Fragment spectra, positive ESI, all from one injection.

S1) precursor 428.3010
87.044, Intensität 69 <C4H7O2+>
117.055, Intensität 999 <C5H9O3+>
121.065, Intensität 112 <C8H9O+>
165.091, Intensität 129 <C10H13O2+>
221.117, Intensität 42 <C13H17O3+>
233.190, Intensität 46 <C16H25O+>
277.217, Intensität 68 <C18H29O2+>
299.149, Intensität 231 <C15H23O6+>
428.301, Intensität 44 <precursor>
Result: Composition C23H42NO6+; not identified further. Confidence 1.00. RT = 651 s

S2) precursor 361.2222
111.008, Intensität 45 <C5H3O3+>
129.018, Intensität 999 <C5H5O4+>
139.003, Intensität 41
157.013, Intensität 68 <C6H5O5+>
185.081, Intensität 436 <C9H13O4+>
Result: [M+H]+, C18H32O7, CCCCOC(=O)CC(O)(CC(=O)OCCCC)C(=O)OCCCC, Tributyl citrate [level 2]. RT = 653 s

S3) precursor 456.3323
81.070, Intensität 25 <C6H9+>
83.086, Intensität 23 <C6H11+>
85.029, Intensität 41 <C4H5O2+>
95.086, Intensität 37 <C7H11+>
107.086, Intensität 25 <C8H11+>
109.101, Intensität 33 <C8H13+>
117.055, Intensität 134 <C5H9O3+>
119.086, Intensität 23 <C9H11+>
121.065, Intensität 21 <C8H9O+>
121.101, Intensität 25 <C9H13+>
123.117, Intensität 19 <C9H15+>
133.101, Intensität 25 <C10H13+>
135.117, Intensität 23 <C10H15+>
137.097, Intensität 20 <C9H13O+>
165.091, Intensität 24 <C10H13O2+>
221.117, Intensität 49 <C13H17O3+>
299.150, Intensität 49 <C15H23O6+>
456.332, Intensität 999 <precursor>
Result: Best ion formula, uncertain: C25H46NO6+. Confidence 0.72. RT = 651 s

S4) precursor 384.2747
117.055, Intensität 999 <C5H9O3+>
121.065, Intensität 76 <C8H9O+>
133.065, Intensität 67 <C9H9O+>
149.096, Intensität 117 <C10H13O+>
177.091, Intensität 116 <C11H13O2+>
255.123, Intensität 400 <C13H19O5+>
Result: Composition C21H38NO5+; not identified further. Class: Benzene and substituted derivatives. Confidence 1.00. RT = 652 s

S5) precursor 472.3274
117.055, Intensität 999 <C5H9O3+>
121.065, Intensität 150 <C8H9O+>
147.081, Intensität 44 <C10H11O+>
161.081, Intensität 83 <C7H13O4+>
165.091, Intensität 110 <C10H13O2+>
209.117, Intensität 70 <C12H17O3+>
233.190, Intensität 106 <C16H25O+>
277.217, Intensität 96 <C18H29O2+>
343.176, Intensität 105 <C17H27O7+>
472.328, Intensität 95 <precursor>
Result: Likely formula C25H42O7 ([M+NH4]+, ion C25H46NO7+). Class: Benzene and substituted derivatives. Confidence 0.99. RT = 649 s.
Structure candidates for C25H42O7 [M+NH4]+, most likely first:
  COC(=O)COCCOCCOCCOCCOc1ccc(C(C)(C)CC(C)(C)C)cc1 (in silico) (21%)
  CCCCCCCCc1ccc(OCCOCCOCCOCCOCC(=O)OC)cc1 (4%)
  none of these (75%)

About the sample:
Source given for the study: environmental samples
MS platform: Q Exactive
Study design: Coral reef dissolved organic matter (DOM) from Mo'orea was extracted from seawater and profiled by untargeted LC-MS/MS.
Material: seawater DOM (PPL extract)
Method: Q Exactive LC-MS/MS, PPL extract
Setting: coral reef, Mo'orea
Study: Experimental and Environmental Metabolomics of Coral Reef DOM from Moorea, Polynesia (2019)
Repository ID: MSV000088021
